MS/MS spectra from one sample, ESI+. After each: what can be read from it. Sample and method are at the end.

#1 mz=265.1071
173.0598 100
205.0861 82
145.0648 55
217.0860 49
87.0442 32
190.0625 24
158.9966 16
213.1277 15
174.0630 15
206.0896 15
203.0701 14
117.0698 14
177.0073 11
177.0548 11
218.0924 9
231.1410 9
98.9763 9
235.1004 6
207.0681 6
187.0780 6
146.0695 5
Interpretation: Composition C14H17O5+; not identified further. Confidence 1.00. RT 3.3 min.
Structure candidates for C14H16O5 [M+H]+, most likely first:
  COC(=O)C=CC=Cc1cc(OC)c(O)c(OC)c1, p=12%
  other, p=88%

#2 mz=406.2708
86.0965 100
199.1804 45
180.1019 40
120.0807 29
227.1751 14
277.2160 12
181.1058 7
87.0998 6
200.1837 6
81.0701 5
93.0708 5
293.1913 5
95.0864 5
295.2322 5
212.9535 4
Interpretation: Likely formula C22H35N3O4 ([M+H]+, ion C22H36N3O4+). Class: Polypeptides. Confidence 0.95. RT 3.3 min.
Structure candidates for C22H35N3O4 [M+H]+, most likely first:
  COC(=O)C(Cc1ccccc1)NC(=O)C(CC(C)C)NC(=O)C(N)CC(C)C (in silico), p=19%
  other, p=81%

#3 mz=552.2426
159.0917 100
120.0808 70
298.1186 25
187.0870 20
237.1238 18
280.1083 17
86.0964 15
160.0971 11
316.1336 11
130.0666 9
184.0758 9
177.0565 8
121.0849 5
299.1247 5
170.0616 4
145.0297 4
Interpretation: Likely formula C28H33N5O7 ([M+H]+, ion C28H34N5O7+). Confidence 0.97. RT 3.4 min.

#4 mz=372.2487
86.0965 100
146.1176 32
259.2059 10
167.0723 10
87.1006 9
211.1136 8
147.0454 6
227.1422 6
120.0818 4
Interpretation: Likely formula C18H33N3O5 ([M+H]+, ion C18H34N3O5+). Class: Polypeptides. Confidence 0.95. RT 3.4 min.

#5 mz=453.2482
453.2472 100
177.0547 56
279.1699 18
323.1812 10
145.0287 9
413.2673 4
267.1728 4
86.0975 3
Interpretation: Likely formula C23H34N4O4 ([M+Na]+, ion C23H34N4NaO4+). Another ion of the same compound would help confirm this. Confidence 0.92. RT 3.4 min.

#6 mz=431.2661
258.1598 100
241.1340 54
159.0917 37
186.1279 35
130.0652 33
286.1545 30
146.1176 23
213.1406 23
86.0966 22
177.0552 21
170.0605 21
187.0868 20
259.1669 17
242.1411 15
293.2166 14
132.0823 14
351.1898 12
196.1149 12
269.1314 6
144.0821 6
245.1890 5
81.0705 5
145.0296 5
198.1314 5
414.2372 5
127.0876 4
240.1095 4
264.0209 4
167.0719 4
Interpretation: Likely formula C23H34N4O4 ([M+H]+, ion C23H35N4O4+). Confidence 0.96. RT 3.4 min.
Structure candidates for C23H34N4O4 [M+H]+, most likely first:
  COC(=O)C(CC(C)C)NC(=O)C(NC(=O)C(N)Cc1c[nH]c2ccccc12)C(C)C (in silico), p=12%
  CCC(C)C(NC(=O)C(NC(=O)C(N)Cc1c[nH]c2ccccc12)C(C)C)C(=O)OC (in silico), p=5%
  other, p=83%

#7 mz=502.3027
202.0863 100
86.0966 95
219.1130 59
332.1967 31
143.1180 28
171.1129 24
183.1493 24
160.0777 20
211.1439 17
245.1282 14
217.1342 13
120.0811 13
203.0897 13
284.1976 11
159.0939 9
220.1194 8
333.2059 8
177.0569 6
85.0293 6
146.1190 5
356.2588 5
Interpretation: Likely formula C26H39N5O5 ([M+H]+, ion C26H40N5O5+). Class: Polypeptides. Confidence 0.96. RT 3.5 min.

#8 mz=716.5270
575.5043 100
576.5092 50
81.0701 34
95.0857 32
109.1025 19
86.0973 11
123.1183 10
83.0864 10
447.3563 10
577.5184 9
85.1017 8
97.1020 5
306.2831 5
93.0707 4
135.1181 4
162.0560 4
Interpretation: Likely formula C39H74NO8P ([M+H]+, ion C39H75NO8P+). Class: Glycerophospholipids. Confidence 0.96. RT 3.8 min.

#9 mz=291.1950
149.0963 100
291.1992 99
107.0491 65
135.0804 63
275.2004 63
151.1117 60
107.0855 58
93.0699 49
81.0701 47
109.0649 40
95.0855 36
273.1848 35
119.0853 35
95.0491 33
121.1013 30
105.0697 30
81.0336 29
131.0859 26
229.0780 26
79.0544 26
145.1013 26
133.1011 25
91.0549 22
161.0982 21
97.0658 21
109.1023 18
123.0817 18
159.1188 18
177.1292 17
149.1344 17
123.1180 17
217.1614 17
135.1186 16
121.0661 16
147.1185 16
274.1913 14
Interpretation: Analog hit: FA 18:4;O | [M+H]+ | delta -2.0157 | -H2. So [M+H]+ of C18H26O3. The formula is firmer than the structure. RT 4.4 min.

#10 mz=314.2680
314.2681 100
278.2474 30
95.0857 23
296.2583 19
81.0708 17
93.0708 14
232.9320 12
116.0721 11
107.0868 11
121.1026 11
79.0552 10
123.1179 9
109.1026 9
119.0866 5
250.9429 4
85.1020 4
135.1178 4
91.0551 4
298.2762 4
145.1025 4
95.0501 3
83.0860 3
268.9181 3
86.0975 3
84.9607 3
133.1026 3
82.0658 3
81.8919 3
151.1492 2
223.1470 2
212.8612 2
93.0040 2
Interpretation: Composition C18H36NO3+; not identified further. Confidence 0.99. RT 4.4 min.

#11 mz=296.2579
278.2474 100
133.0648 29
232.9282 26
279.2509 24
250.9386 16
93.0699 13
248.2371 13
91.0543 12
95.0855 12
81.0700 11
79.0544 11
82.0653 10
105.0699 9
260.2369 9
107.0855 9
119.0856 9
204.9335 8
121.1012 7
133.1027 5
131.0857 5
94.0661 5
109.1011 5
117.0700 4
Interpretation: Composition C18H34NO2+; not identified further. Confidence 1.00. RT 4.6 min.

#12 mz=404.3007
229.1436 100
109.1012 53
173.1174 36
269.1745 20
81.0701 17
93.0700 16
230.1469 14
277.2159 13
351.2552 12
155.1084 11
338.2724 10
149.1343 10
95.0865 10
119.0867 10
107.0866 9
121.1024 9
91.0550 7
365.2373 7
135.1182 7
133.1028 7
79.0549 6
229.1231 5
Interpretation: Likely formula C21H38O6 ([M+NH4]+, ion C21H42NO6+). Confidence 0.95. RT 4.7 min.

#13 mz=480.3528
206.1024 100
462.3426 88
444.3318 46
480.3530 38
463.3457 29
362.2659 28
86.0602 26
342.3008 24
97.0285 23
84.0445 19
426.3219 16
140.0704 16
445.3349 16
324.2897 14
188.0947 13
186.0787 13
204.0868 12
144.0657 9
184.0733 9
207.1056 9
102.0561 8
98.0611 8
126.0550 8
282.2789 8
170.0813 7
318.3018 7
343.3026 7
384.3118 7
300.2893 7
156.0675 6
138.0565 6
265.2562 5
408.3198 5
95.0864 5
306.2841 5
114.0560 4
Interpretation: Likely formula C24H49NO8 ([M+H]+, ion C24H50NO8+). Confidence 0.97. RT 4.7 min.

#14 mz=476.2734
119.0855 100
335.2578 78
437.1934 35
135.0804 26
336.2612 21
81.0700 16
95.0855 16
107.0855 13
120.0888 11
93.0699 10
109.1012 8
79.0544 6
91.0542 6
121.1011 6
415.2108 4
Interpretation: Composition C23H43NO7P+; not identified further. Class: Glycerophospholipids. Confidence 1.00. RT 4.8 min.

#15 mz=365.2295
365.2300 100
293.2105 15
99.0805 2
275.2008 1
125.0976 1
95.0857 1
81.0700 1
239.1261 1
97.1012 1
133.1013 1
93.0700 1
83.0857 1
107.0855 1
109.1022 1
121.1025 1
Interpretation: Likely formula C19H34O5 ([M+Na]+, ion C19H34NaO5+). Another ion of the same compound would help confirm this. Confidence 0.90. RT 4.9 min.

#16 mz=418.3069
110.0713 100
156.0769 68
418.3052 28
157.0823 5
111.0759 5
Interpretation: Likely formula C24H39N3O3 ([M+H]+, ion C24H40N3O3+). Class: Carboxylic acids and derivatives. Confidence 0.98. RT 5.0 min.

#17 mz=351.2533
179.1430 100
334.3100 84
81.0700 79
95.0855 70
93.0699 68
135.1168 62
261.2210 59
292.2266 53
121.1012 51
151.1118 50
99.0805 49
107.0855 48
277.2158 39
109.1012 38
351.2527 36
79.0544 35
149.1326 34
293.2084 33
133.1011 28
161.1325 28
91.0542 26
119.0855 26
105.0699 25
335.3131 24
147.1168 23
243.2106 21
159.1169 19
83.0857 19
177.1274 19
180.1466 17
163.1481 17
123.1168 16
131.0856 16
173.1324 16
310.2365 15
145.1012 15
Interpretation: Composition C21H35O4+; not identified further. Confidence 1.00. RT 5.1 min.

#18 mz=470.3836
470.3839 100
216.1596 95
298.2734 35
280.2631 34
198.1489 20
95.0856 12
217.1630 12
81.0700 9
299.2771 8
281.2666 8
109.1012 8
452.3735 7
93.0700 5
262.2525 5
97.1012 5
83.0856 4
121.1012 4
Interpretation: Tentative composition C27H52NO5+. Confidence 0.78. RT 5.1 min.

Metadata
Organism or sample type: Zea mays with Bacillus subtilis
Instrument: Q-Exactive
Preparation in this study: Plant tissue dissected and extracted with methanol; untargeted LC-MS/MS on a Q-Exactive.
Treatment: Bacillus subtilis inoculation
Material: corn plant tissue
Extract: methanol
Dataset: Corn-Bacillus Interaction V
